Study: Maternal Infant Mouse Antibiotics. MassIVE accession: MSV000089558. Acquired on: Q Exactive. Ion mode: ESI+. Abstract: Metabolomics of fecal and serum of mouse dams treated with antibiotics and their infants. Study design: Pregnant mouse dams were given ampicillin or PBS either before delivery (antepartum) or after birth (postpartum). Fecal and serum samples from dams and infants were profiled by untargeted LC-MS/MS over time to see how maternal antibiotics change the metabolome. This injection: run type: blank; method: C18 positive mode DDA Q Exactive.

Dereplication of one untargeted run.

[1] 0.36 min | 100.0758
mz = 100.0758 | h = 100 | ion = C5H10NO+ (precursor)
mz = 97.0100 | h = 1
mz = 89.0022 | h = 2
mz = 88.0044 | h = 2
mz = 83.0858 | h = 2
mz = 83.0494 | h = 2 | ion = C5H7O+ (loss of NH3)
mz = 82.0653 | h = 3 | ion = C5H8N+ (loss of H2O)
mz = 73.0400 | h = 9
mz = 72.0812 | h = 29 | ion = C4H10N+ (loss of CO)
mz = 72.0448 | h = 2 | ion = C3H6NO+ (loss of C2H4)
mz = 71.0496 | h = 2 | ion = C4H7O+ (loss of CH3N)
mz = 60.0450 | h = 2 | ion = C2H6NO+ (loss of C3H4)
mz = 59.0609 | h = 2
mz = 59.0497 | h = 1 | ion = C3H7O+ (loss of C2H3N)
mz = 58.0657 | h = 1 | ion = C3H8N+ (loss of C2H2O)
mz = 57.0705 | h = 2 | ion = C4H9+ (loss of HNCO)
mz = 57.0453 | h = 3
mz = 57.0341 | h = 1
mz = 56.9653 | h = 2
mz = 56.0501 | h = 8 | ion = C3H6N+ (loss of C2H4O)
mz = 55.0548 | h = 25 | ion = C4H7+ (loss of CH3NO)
mz = 55.0184 | h = 1
Annotation: Composition C5H10NO+; not identified further. (p = 1.00)

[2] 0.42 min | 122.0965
mz = 122.0966 | h = 100 | ion = C8H12N+ (precursor)
mz = 105.0698 | h = 1 | ion = C8H9+ (loss of NH3)
mz = 105.0337 | h = 3
mz = 100.0246 | h = 1
mz = 96.0445 | h = 1
mz = 95.0856 | h = 2 | ion = C7H11+ (loss of HCN)
mz = 95.0606 | h = 1
mz = 95.0493 | h = 1
mz = 94.0651 | h = 1 | ion = C6H8N+ (loss of C2H4)
mz = 88.0232 | h = 1
mz = 81.0702 | h = 1 | ion = C6H9+ (loss of C2H3N)
mz = 80.0497 | h = 1 | ion = C5H6N+ (loss of C3H6)
mz = 79.0545 | h = 7 | ion = C6H7+ (loss of C2H5N)
mz = 79.0181 | h = 1
mz = 76.9218 | h = 1
mz = 70.0130 | h = 1
mz = 67.0545 | h = 1 | ion = C5H7+ (loss of C3H5N)
mz = 61.0400 | h = 1
Annotation: Composition C8H12N+; not identified further. (p = 0.97).
Candidates for C8H11N [M+H]+, with the chance of each: 7-azatricyclo[4.3.0.02,4]non-4-ene, C1=C2CC2C2CCNC12: 0.05; 2-cyclohexylideneacetonitrile, N#CC=C1CCCCC1: 0.04; 4-methyl-3,4-dihydroazocine, CC1C=CC=CN=CC1: 0.04; none of these: 0.87

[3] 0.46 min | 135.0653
mz = 135.0667 | h = 13 | ion = C5H11O4+ (precursor)
mz = 125.0028 | h = 3
mz = 118.0654 | h = 12
mz = 117.0547 | h = 32 | ion = C5H9O3+ (loss of H2O)
mz = 106.9920 | h = 3
mz = 103.0391 | h = 27 | ion = C4H7O3+ (loss of CH4O)
mz = 102.0187 | h = 5
mz = 97.0077 | h = 4
mz = 94.0653 | h = 8
mz = 91.0543 | h = 13
mz = 75.0444 | h = 13 | ion = C3H7O2+ (loss of C2H4O2)
mz = 73.0652 | h = 8 | ion = C4H9O+ (loss of CH2O3)
mz = 73.0288 | h = 5 | ion = C3H5O2+ (loss of C2H6O2)
mz = 60.0530 | h = 4
mz = 59.0497 | h = 100 | ion = C3H7O+ (loss of C2H4O3)
mz = 55.9349 | h = 6
Annotation: Ion C5H11O4+, likely [M+H]+ of C5H10O4; structure open. (p = 0.99)

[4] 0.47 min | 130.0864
mz = 130.0864 | h = 70 | ion = C6H12NO2+ (precursor)
mz = 120.0239 | h = 14
mz = 113.9639 | h = 26
mz = 112.0394 | h = 23
mz = 107.9506 | h = 24
mz = 102.0221 | h = 18
mz = 99.0442 | h = 65 | ion = C5H7O2+ (loss of CH5N)
mz = 97.0077 | h = 46
mz = 89.9399 | h = 26
mz = 88.9528 | h = 50
mz = 88.0759 | h = 100 | ion = C4H10NO+ (loss of C2H2O)
mz = 86.0966 | h = 27 | ion = C5H12N+ (loss of CO2)
mz = 85.0650 | h = 14 | ion = C5H9O+ (loss of CH3NO)
mz = 84.9599 | h = 13
mz = 84.0810 | h = 37 | ion = C5H10N+ (loss of CH2O2)
mz = 84.0446 | h = 42 | ion = C4H6NO+ (loss of C2H6O)
mz = 78.9973 | h = 18
mz = 74.0241 | h = 12 | ion = C2H4NO2+ (loss of C4H8)
mz = 72.9375 | h = 17
mz = 71.9297 | h = 12
mz = 71.0495 | h = 33 | ion = C4H7O+ (loss of C2H5NO)
mz = 60.0449 | h = 12 | ion = C2H6NO+ (loss of C4H6O)
Annotation: Ion C6H12NO2+, likely [M+H]+ of C6H11NO2; structure open. (p = 0.96)

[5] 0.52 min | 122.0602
mz = 122.0602 | h = 100 | ion = C7H8NO+ (precursor)
mz = 105.0701 | h = 3
mz = 105.0336 | h = 6 | ion = C7H5O+ (loss of NH3)
mz = 100.0243 | h = 2
mz = 96.0444 | h = 3 | ion = C5H6NO+ (loss of C2H2)
mz = 95.9437 | h = 1
mz = 95.0856 | h = 2
mz = 95.0492 | h = 4 | ion = C6H7O+ (loss of HCN)
mz = 89.0228 | h = 1
mz = 84.9598 | h = 1
mz = 80.0497 | h = 9 | ion = C5H6N+ (loss of C2H2O)
mz = 79.0545 | h = 12 | ion = C6H7+ (loss of HNCO)
mz = 79.0182 | h = 3 | ion = C5H3O+ (loss of C2H5N)
mz = 70.0129 | h = 3
mz = 67.0547 | h = 2 | ion = C5H7+ (loss of C2HNO)
mz = 61.0401 | h = 3
mz = 59.0496 | h = 2
Annotation: Composition C7H8NO+; not identified further. (p = 1.00)

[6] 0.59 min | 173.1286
mz = 173.1286 | h = 4 | ion = C8H17N2O2+ (precursor)
mz = 155.1068 | h = 4
mz = 149.9615 | h = 4
mz = 139.0754 | h = 3
mz = 131.9509 | h = 4
mz = 117.1024 | h = 27 | ion = C5H13N2O+ (loss of C3H4O)
mz = 109.1014 | h = 3
mz = 101.0791 | h = 5
mz = 100.1121 | h = 5 | ion = C6H14N+ (loss of C2H3NO2)
mz = 100.0758 | h = 100 | ion = C5H10NO+ (loss of C3H7NO)
mz = 99.0918 | h = 35 | ion = C5H11N2+ (loss of C3H6O2)
mz = 97.0648 | h = 8 | ion = C6H9O+ (loss of C2H8N2O)
mz = 95.0856 | h = 14 | ion = C7H11+ (loss of CH6N2O2)
mz = 93.0700 | h = 3
mz = 90.0551 | h = 5 | ion = C3H8NO2+ (loss of C5H9N)
mz = 86.0965 | h = 3
mz = 67.0546 | h = 4 | ion = C5H7+
mz = 57.0340 | h = 4
Annotation: Ion C8H17N2O2+, likely [M+H]+ of C8H16N2O2; structure open. (p = 0.93)

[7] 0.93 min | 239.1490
mz = 239.1489 | h = 3 | ion = C10H23O6+ (precursor)
mz = 181.0497 | h = 6
mz = 164.0789 | h = 7
mz = 163.0755 | h = 74
mz = 150.0633 | h = 5
mz = 149.0600 | h = 52
mz = 137.0599 | h = 6 | ion = C8H9O2+
mz = 133.0860 | h = 19 | ion = C6H13O3+
mz = 106.0370 | h = 8
mz = 105.0337 | h = 100 | ion = C7H5O+
mz = 101.0598 | h = 25 | ion = C5H9O2+
mz = 89.0599 | h = 39 | ion = C4H9O2+
mz = 84.9599 | h = 4
mz = 73.0287 | h = 8 | ion = C3H5O2+
mz = 60.0813 | h = 7
mz = 59.0497 | h = 37 | ion = C3H7O+
Annotation: Composition C10H23O6+; not identified further. Possibly formed in the source. (p = 0.97)

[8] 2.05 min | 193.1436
mz = 135.0442 | h = 18
mz = 133.0649 | h = 4
mz = 117.0911 | h = 4
mz = 60.0530 | h = 3
mz = 59.0497 | h = 100 | ion = C3H7O+
mz = 58.0657 | h = 6
mz = 57.0340 | h = 7 | ion = C3H5O+
Annotation: Ion C9H21O4+, likely [M+H]+ of C9H20O4; structure open. (p = 0.99).
Candidates for C9H20O4 [M+H]+, with the chance of each: 2-[2-(2-hydroxypropoxy)propoxy]propan-1-ol, CC(O)COC(C)COC(C)CO: 0.34; 3-[3-(3-hydroxypropoxy)propoxy]propan-1-ol, OCCCOCCCOCCCO: 0.28; 1-[2-(2-hydroxypropoxy)propoxy]propan-2-ol, CC(O)COCC(C)OCC(C)O: 0.05; none of these: 0.33

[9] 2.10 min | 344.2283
mz = 328.2054 | h = 5
mz = 327.2017 | h = 25 | ion = C14H31O8+ (loss of NH3)
mz = 177.1123 | h = 10 | ion = C8H17O4+ (piece *CCOCCOCCOCCO)
mz = 163.0756 | h = 11 | ion = C10H11O2+
mz = 134.0893 | h = 4
mz = 133.0861 | h = 68 | ion = C6H13O3+ (piece *CCOCCOCCO)
mz = 105.0336 | h = 9 | ion = C7H5O+
mz = 90.0632 | h = 4
mz = 89.0599 | h = 100 | ion = C4H9O2+ (piece *CCOCCO)
Annotation: Best structure, with high confidence: heptaethylene glycol, OCCOCCOCCOCCOCCOCCOCCO (C14H30O8, [M+NH4]+). (p = 0.96).
Candidates for C14H30O8 [M+NH4]+, with the chance of each: heptaethylene glycol, OCCOCCOCCOCCOCCOCCOCCO: 0.96; none of these: 0.04

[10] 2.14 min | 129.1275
mz = 113.9639 | h = 7
mz = 112.1205 | h = 5
mz = 111.1170 | h = 42 | ion = C8H15+ (loss of H2O)
mz = 88.9527 | h = 7
mz = 87.0042 | h = 7
mz = 84.0810 | h = 4
mz = 84.0446 | h = 3
mz = 83.0858 | h = 6 | ion = C6H11+ (loss of C2H6O)
mz = 70.0736 | h = 6
mz = 69.0703 | h = 100 | ion = C5H9+ (loss of C3H8O)
mz = 57.0704 | h = 3
mz = 55.0548 | h = 12 | ion = C4H7+ (loss of C4H10O)
Annotation: Ion C8H17O+, likely [M+H]+ of C8H16O; structure open. (p = 0.90)

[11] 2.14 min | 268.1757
mz = 268.1757 | h = 14 | ion = C11H26NO6+ (precursor)
mz = 262.0848 | h = 5
mz = 251.1497 | h = 23 | ion = C11H23O6+ (loss of NH3)
mz = 177.1124 | h = 17 | ion = C8H17O4+ (loss of C3H9NO2)
mz = 175.0966 | h = 35 | ion = C8H15O4+ (loss of C3H11NO2)
mz = 165.1124 | h = 7 | ion = C7H17O4+
mz = 163.0970 | h = 6 | ion = C7H15O4+
mz = 163.0755 | h = 11
mz = 133.0862 | h = 44 | ion = C6H13O3+
mz = 132.0738 | h = 9
mz = 131.0705 | h = 79 | ion = C6H11O3+
mz = 105.0336 | h = 16 | ion = C7H5O+
mz = 103.0756 | h = 16 | ion = C5H11O2+
mz = 89.0942 | h = 5
mz = 89.0599 | h = 100 | ion = C4H9O2+
mz = 87.0443 | h = 93 | ion = C4H7O2+
mz = 65.8811 | h = 4
mz = 59.0497 | h = 17 | ion = C3H7O+
Annotation: Ion C11H26NO6+, likely [M+NH4]+ of C11H22O6; structure open. (p = 0.94).
Candidates for C11H22O6 [M+NH4]+, with the chance of each: COCCOCCOCCOCCOCC=O: 0.22; methyl 3-[2-[2-(2-methoxyethoxy)ethoxy]ethoxy]propanoate, COCCOCCOCCOCCC(=O)OC: 0.14; none of these: 0.64

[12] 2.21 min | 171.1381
mz = 171.1382 | h = 24 | ion = C10H19O2+ (precursor)
mz = 153.0912 | h = 27
mz = 148.9772 | h = 30
mz = 130.9669 | h = 25
mz = 125.0964 | h = 71 | ion = C8H13O+ (loss of C2H6O)
mz = 111.0806 | h = 100 | ion = C7H11O+ (loss of C3H8O)
mz = 109.1014 | h = 29 | ion = C8H13+ (loss of C2H6O2)
mz = 107.0857 | h = 44 | ion = C8H11+ (loss of C2H8O2)
mz = 100.1122 | h = 99
mz = 97.0650 | h = 21 | ion = C6H9O+ (loss of C4H10O)
mz = 95.0857 | h = 23 | ion = C7H11+ (loss of C3H8O2)
mz = 93.0701 | h = 40 | ion = C7H9+ (loss of C3H10O2)
mz = 89.0711 | h = 20
mz = 88.9528 | h = 48
mz = 85.0650 | h = 18 | ion = C5H9O+ (loss of C5H10O)
mz = 84.9599 | h = 24
mz = 83.0858 | h = 33 | ion = C6H11+ (loss of C4H8O2)
mz = 81.0702 | h = 19 | ion = C6H9+ (loss of C4H10O2)
mz = 71.0495 | h = 66 | ion = C4H7O+
mz = 69.0703 | h = 27 | ion = C5H9+
mz = 67.0547 | h = 22 | ion = C5H7+
mz = 55.0548 | h = 25 | ion = C4H7+
Annotation: Ion C10H19O2+, likely [M+H]+ of C10H18O2; structure open. (p = 0.96)

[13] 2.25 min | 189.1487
mz = 171.1381 | h = 44 | ion = C10H19O2+ (loss of H2O)
mz = 171.1014 | h = 8
mz = 153.1276 | h = 16 | ion = C10H17O+ (loss of 2 H2O)
mz = 153.0912 | h = 15
mz = 135.1171 | h = 21 | ion = C10H15+ (loss of 3 H2O)
mz = 129.0912 | h = 11 | ion = C7H13O2+ (loss of C3H8O)
mz = 125.0964 | h = 27 | ion = C8H13O+ (loss of C2H8O2)
mz = 111.0807 | h = 30 | ion = C7H11O+ (loss of C3H10O2)
mz = 109.1012 | h = 14 | ion = C8H13+ (loss of C2H8O3)
mz = 107.0857 | h = 27 | ion = C8H11+ (loss of C2H10O3)
mz = 105.9631 | h = 11
mz = 95.0856 | h = 14 | ion = C7H11+ (loss of C3H10O3)
mz = 93.0701 | h = 33 | ion = C7H9+ (loss of C3H12O3)
mz = 87.0442 | h = 8 | ion = C4H7O2+
mz = 85.0650 | h = 19 | ion = C5H9O+
mz = 83.0857 | h = 16 | ion = C6H11+
mz = 81.0701 | h = 16 | ion = C6H9+
mz = 79.0545 | h = 9 | ion = C6H7+
mz = 71.0496 | h = 100 | ion = C4H7O+
mz = 69.0703 | h = 16 | ion = C5H9+
mz = 67.0546 | h = 14 | ion = C5H7+
mz = 55.0548 | h = 10 | ion = C4H7+
Annotation: Ion C10H21O3+, likely [M+H]+ of C10H20O3; structure open. (p = 0.95).
Candidates for C10H20O3 [M+H]+, with the chance of each: 10-Hydroxydecanoic acid, O=C(O)CCCCCCCCCO: 0.06; 2,6-Dimethyl-7-octene-2,3,6-triol, C=CC(C)(O)CCC(O)C(C)(C)O: 0.04; none of these: 0.90

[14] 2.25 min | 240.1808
mz = 223.1542 | h = 14 | ion = C10H23O5+ (loss of NH3)
mz = 163.0757 | h = 13
mz = 149.0599 | h = 4
mz = 147.1018 | h = 17 | ion = C7H15O3+ (piece *CCOCCOCCOC)
mz = 105.0336 | h = 12
mz = 104.0789 | h = 5
mz = 103.0755 | h = 100 | ion = C5H11O2+ (piece *CCOCCOC)
mz = 101.0599 | h = 5 | ion = C5H9O2+
mz = 89.0599 | h = 5 | ion = C4H9O2+ (piece *COCCOC)
mz = 59.0497 | h = 54 | ion = C3H7O+
Annotation: Best structure, with high confidence: Tetraglyme, COCCOCCOCCOCCOC (C10H22O5, [M+NH4]+). (p = 0.95).
Candidates for C10H22O5 [M+NH4]+, with the chance of each: Tetraglyme, COCCOCCOCCOCCOC: 0.95; none of these: 0.05

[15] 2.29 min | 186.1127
mz = 169.0861 | h = 24 | ion = C9H13O3+ (loss of NH3)
mz = 163.9404 | h = 4
mz = 153.0911 | h = 7
mz = 151.0756 | h = 4
mz = 141.0914 | h = 4
mz = 125.0963 | h = 12 | ion = C8H13O+ (loss of CH3NO2)
mz = 123.0806 | h = 26 | ion = C8H11O+ (loss of CH5NO2)
mz = 119.9752 | h = 4
mz = 118.9675 | h = 4
mz = 116.9519 | h = 5
mz = 111.0806 | h = 10 | ion = C7H11O+ (loss of C2H5NO2)
mz = 111.0442 | h = 7 | ion = C6H7O2+ (loss of C3H9NO)
mz = 110.0683 | h = 8
mz = 109.1014 | h = 9 | ion = C8H13+ (loss of CH3NO3)
mz = 109.0650 | h = 100 | ion = C7H9O+ (loss of C2H7NO2)
mz = 107.0858 | h = 5 | ion = C8H11+ (loss of CH5NO3)
mz = 95.0858 | h = 4
mz = 84.9599 | h = 4
mz = 81.0702 | h = 19 | ion = C6H9+
mz = 79.0546 | h = 5 | ion = C6H7+
mz = 67.0546 | h = 5 | ion = C5H7+
mz = 55.9349 | h = 4
Annotation: Best ion formula, uncertain: C9H16NO3+. (p = 0.81)

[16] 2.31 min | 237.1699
mz = 163.0757 | h = 37
mz = 149.0601 | h = 28
mz = 117.0911 | h = 3
mz = 115.0753 | h = 4 | ion = C6H11O2+
mz = 105.0337 | h = 42
mz = 103.0755 | h = 16 | ion = C5H11O2+
mz = 90.9768 | h = 10
mz = 89.0598 | h = 5 | ion = C4H9O2+
mz = 87.0443 | h = 4 | ion = C4H7O2+
mz = 59.0497 | h = 100 | ion = C3H7O+
mz = 57.0341 | h = 3
Annotation: Ion C11H25O5+, likely [M+H]+ of C11H24O5; structure open. Likely class: Organooxygen compounds. (p = 0.98).
Candidates for C11H24O5 [M+H]+, with the chance of each: COCCOCCCOCCOCCOC (in silico): 0.09; COCCOCCOCCCOCCCO (in silico): 0.03; OCCCOCCCOCCOCCCO (in silico): 0.03; none of these: 0.85

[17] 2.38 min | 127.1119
mz = 127.1119 | h = 17 | ion = C8H15O+ (precursor)
mz = 110.1047 | h = 10
mz = 109.1014 | h = 100 | ion = C8H13+ (loss of H2O)
mz = 105.0035 | h = 5
mz = 100.0245 | h = 8
mz = 86.9929 | h = 3
mz = 85.9633 | h = 3
mz = 84.9599 | h = 18
mz = 81.0702 | h = 7 | ion = C6H9+ (loss of C2H6O)
mz = 71.0496 | h = 16 | ion = C4H7O+ (loss of C4H8)
mz = 70.0736 | h = 4
mz = 69.0703 | h = 75 | ion = C5H9+ (loss of C3H6O)
mz = 67.0547 | h = 28 | ion = C5H7+ (loss of C3H8O)
Annotation: Composition C8H15O+; not identified further. (p = 1.00).
Candidates for C8H14O [M+H]+, with the chance of each: sulcatone, CC(=O)CCC=C(C)C: 0.32; 5-Octen-2-one, CCC=CCCC(C)=O: 0.05; 5-Methyl-5-hepten-2-one, CC=C(C)CCC(C)=O: 0.05; none of these: 0.58

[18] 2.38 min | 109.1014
mz = 109.1014 | h = 88 | ion = C8H13+ (precursor)
mz = 105.0035 | h = 25
mz = 100.0245 | h = 19
mz = 87.0043 | h = 25
mz = 86.9929 | h = 17
mz = 82.0141 | h = 4
mz = 81.0701 | h = 34 | ion = C6H9+ (loss of C2H4)
mz = 79.0546 | h = 8 | ion = C6H7+ (loss of C2H6)
mz = 77.9991 | h = 4
mz = 68.9826 | h = 8
mz = 68.0580 | h = 5
mz = 67.0547 | h = 100 | ion = C5H7+ (loss of C3H6)
mz = 55.0548 | h = 7 | ion = C4H7+ (loss of C4H6)
Annotation: Composition C8H13+; not identified further. This ion alone may not settle the call. (p = 0.98)

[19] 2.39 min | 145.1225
mz = 127.1120 | h = 15 | ion = C8H15O+ (loss of H2O)
mz = 123.9645 | h = 8
mz = 121.9663 | h = 23
mz = 110.1047 | h = 9
mz = 109.1014 | h = 100 | ion = C8H13+ (loss of 2 H2O)
mz = 103.9557 | h = 6
mz = 100.1122 | h = 17
mz = 100.0759 | h = 3
mz = 84.9599 | h = 8
mz = 81.0702 | h = 7 | ion = C6H9+ (loss of C2H8O2)
mz = 71.0496 | h = 11 | ion = C4H7O+ (loss of C4H10O)
mz = 69.0703 | h = 35 | ion = C5H9+ (loss of C3H8O2)
mz = 67.0547 | h = 24 | ion = C5H7+ (loss of C3H10O2)
mz = 62.9295 | h = 4
Annotation: Ion C8H17O2+, likely [M+H]+ of C8H16O2; structure open. (p = 0.95)

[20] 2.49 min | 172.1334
mz = 172.1334 | h = 6 | ion = C9H18NO2+ (precursor)
mz = 155.1067 | h = 18 | ion = C9H15O2+ (loss of NH3)
mz = 148.9772 | h = 11
mz = 137.0962 | h = 7 | ion = C9H13O+ (loss of H2O + NH3)
mz = 130.9666 | h = 9
mz = 125.0963 | h = 16 | ion = C8H13O+ (loss of CH5NO)
mz = 119.0857 | h = 8 | ion = C9H11+ (loss of 2 H2O + NH3)
mz = 111.0807 | h = 24 | ion = C7H11O+ (loss of C2H7NO)
mz = 109.1013 | h = 100 | ion = C8H13+ (loss of CH5NO2)
mz = 107.0856 | h = 8 | ion = C8H11+ (loss of CH7NO2)
mz = 100.1122 | h = 45
mz = 97.0649 | h = 7 | ion = C6H9O+ (loss of C3H9NO)
mz = 95.0856 | h = 21 | ion = C7H11+ (loss of C2H7NO2)
mz = 93.0699 | h = 12 | ion = C7H9+ (loss of C2H9NO2)
mz = 85.0649 | h = 7 | ion = C5H9O+ (loss of C4H9NO)
mz = 84.9599 | h = 8
mz = 83.0857 | h = 9 | ion = C6H11+ (loss of C3H7NO2)
mz = 81.0701 | h = 10 | ion = C6H9+ (loss of C3H9NO2)
mz = 72.0447 | h = 6
mz = 71.0496 | h = 7 | ion = C4H7O+
mz = 69.0703 | h = 11 | ion = C5H9+
mz = 67.0546 | h = 48 | ion = C5H7+
Annotation: Composition C9H18NO2+; not identified further. (p = 1.00)

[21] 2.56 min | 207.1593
mz = 162.0552 | h = 3
mz = 149.0599 | h = 5
mz = 143.9970 | h = 11
mz = 131.1066 | h = 4
mz = 125.9863 | h = 15
mz = 102.9705 | h = 4
mz = 84.9599 | h = 43
mz = 73.0651 | h = 100 | ion = C4H9O+
mz = 59.0497 | h = 77 | ion = C3H7O+
mz = 57.0341 | h = 8 | ion = C3H5O+
Annotation: Ion C10H23O4+, likely [M+H]+ of C10H22O4; structure open. (p = 0.99).
Candidates for C10H22O4 [M+H]+, with the chance of each: 3-[3-(3-methoxypropoxy)propoxy]propan-1-ol, COCCCOCCCOCCCO: 0.18; COCC(C)OCC(C)OCC(C)O: 0.12; none of these: 0.70

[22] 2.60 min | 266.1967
mz = 251.1856 | h = 8
mz = 231.1591 | h = 7 | ion = C12H23O4+ (loss of H2O + NH3)
mz = 163.0757 | h = 13
mz = 157.0498 | h = 9
mz = 133.0861 | h = 5 | ion = C6H13O3+
mz = 123.0806 | h = 4
mz = 117.0912 | h = 17 | ion = C6H13O2+
mz = 116.0789 | h = 9
mz = 115.0755 | h = 86 | ion = C6H11O2+
mz = 105.0336 | h = 14 | ion = C7H5O+
mz = 101.0599 | h = 4
mz = 99.0441 | h = 3
mz = 97.0650 | h = 22 | ion = C6H9O+
mz = 87.0443 | h = 7 | ion = C4H7O2+
mz = 75.0444 | h = 5 | ion = C3H7O2+
mz = 69.0703 | h = 4
mz = 59.0497 | h = 100 | ion = C3H7O+
mz = 57.0340 | h = 9 | ion = C3H5O+
Annotation: Ion C12H28NO5+, likely [M+NH4]+ of C12H24O5; structure open. (p = 0.98)

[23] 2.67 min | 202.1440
mz = 202.1440 | h = 31 | ion = C10H20NO3+ (precursor)
mz = 185.1368 | h = 10
mz = 185.1172 | h = 5 | ion = C10H17O3+ (loss of NH3)
mz = 184.1335 | h = 100 | ion = C10H18NO2+ (loss of H2O)
mz = 174.1489 | h = 10 | ion = C9H20NO2+ (loss of CO)
mz = 169.0861 | h = 10
mz = 167.1071 | h = 18 | ion = C10H15O2+ (loss of H2O + NH3)
mz = 160.9644 | h = 7
mz = 156.1387 | h = 8 | ion = C9H18NO+ (loss of CH2O2)
mz = 149.0964 | h = 4
mz = 139.1118 | h = 8 | ion = C9H15O+ (loss of CH5NO2)
mz = 128.1437 | h = 6
mz = 127.0756 | h = 6 | ion = C7H11O2+ (loss of C3H9NO)
mz = 125.0964 | h = 12 | ion = C8H13O+ (loss of C2H7NO2)
mz = 123.0806 | h = 8 | ion = C8H11O+ (loss of C2H9NO2)
mz = 121.1014 | h = 10 | ion = C9H13+ (loss of CH7NO3)
mz = 109.1016 | h = 5 | ion = C8H13+ (loss of C2H7NO3)
mz = 109.0649 | h = 10 | ion = C7H9O+ (loss of C3H11NO2)
mz = 107.0857 | h = 10 | ion = C8H11+ (loss of C2H9NO3)
mz = 95.0857 | h = 5 | ion = C7H11+
mz = 84.0810 | h = 23
mz = 81.0702 | h = 7 | ion = C6H9+
Annotation: Composition C10H20NO3+; not identified further. (p = 1.00)

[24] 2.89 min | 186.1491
mz = 153.0912 | h = 17
mz = 151.1121 | h = 22 | ion = C10H15O+ (loss of H2O + NH3)
mz = 133.1014 | h = 18 | ion = C10H13+ (loss of 2 H2O + NH3)
mz = 127.0758 | h = 38 | ion = C7H11O2+ (loss of C3H9N)
mz = 125.0963 | h = 27 | ion = C8H13O+ (loss of C2H7NO)
mz = 123.1169 | h = 37 | ion = C9H15+ (loss of CH5NO2)
mz = 123.0805 | h = 21 | ion = C8H11O+ (loss of C2H9NO)
mz = 119.9753 | h = 28
mz = 118.9675 | h = 18
mz = 117.9597 | h = 17
mz = 116.9519 | h = 21
mz = 111.0805 | h = 31 | ion = C7H11O+ (loss of C3H9NO)
mz = 109.1014 | h = 48 | ion = C8H13+ (loss of C2H7NO2)
mz = 109.0650 | h = 66 | ion = C7H9O+ (loss of C3H11NO)
mz = 107.0857 | h = 24 | ion = C8H11+ (loss of C2H9NO2)
mz = 93.0700 | h = 19 | ion = C7H9+ (loss of C3H11NO2)
mz = 85.0651 | h = 35 | ion = C5H9O+
mz = 84.9599 | h = 19
mz = 83.0858 | h = 17 | ion = C6H11+
mz = 81.0702 | h = 100 | ion = C6H9+
mz = 71.0495 | h = 20 | ion = C4H7O+
mz = 67.0547 | h = 52 | ion = C5H7+
Annotation: Ion C10H20NO2+, likely [M+NH4]+ of C10H16O2; structure open. (p = 0.94)

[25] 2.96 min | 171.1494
mz = 171.1494 | h = 56 | ion = C9H19N2O+ (precursor)
mz = 148.9773 | h = 15
mz = 142.1466 | h = 10
mz = 130.9666 | h = 12
mz = 128.1434 | h = 8 | ion = C8H18N+ (loss of HNCO)
mz = 125.0963 | h = 13 | ion = C8H13O+ (loss of CH6N2)
mz = 111.0806 | h = 66 | ion = C7H11O+ (loss of C2H8N2)
mz = 109.1013 | h = 12 | ion = C8H13+ (loss of CH6N2O)
mz = 107.0855 | h = 11 | ion = C8H11+ (loss of CH8N2O)
mz = 106.9632 | h = 7
mz = 101.1156 | h = 7
mz = 100.1122 | h = 100 | ion = C6H14N+ (loss of C3H5NO)
mz = 95.0857 | h = 10 | ion = C7H11+ (loss of C2H8N2O)
mz = 93.0700 | h = 58 | ion = C7H9+ (loss of C2H10N2O)
mz = 89.0711 | h = 44 | ion = C3H9N2O+ (loss of C6H10)
mz = 88.9527 | h = 36
mz = 84.9598 | h = 8
mz = 83.0858 | h = 15 | ion = C6H11+ (loss of C3H8N2O)
mz = 72.0448 | h = 22 | ion = C3H6NO+ (loss of C6H13N)
mz = 71.0496 | h = 8 | ion = C4H7O+
mz = 67.0547 | h = 7 | ion = C5H7+
mz = 55.0548 | h = 10 | ion = C4H7+
Annotation: Ion C9H19N2O+, likely [M+H]+ of C9H18N2O; structure open. (p = 0.92)
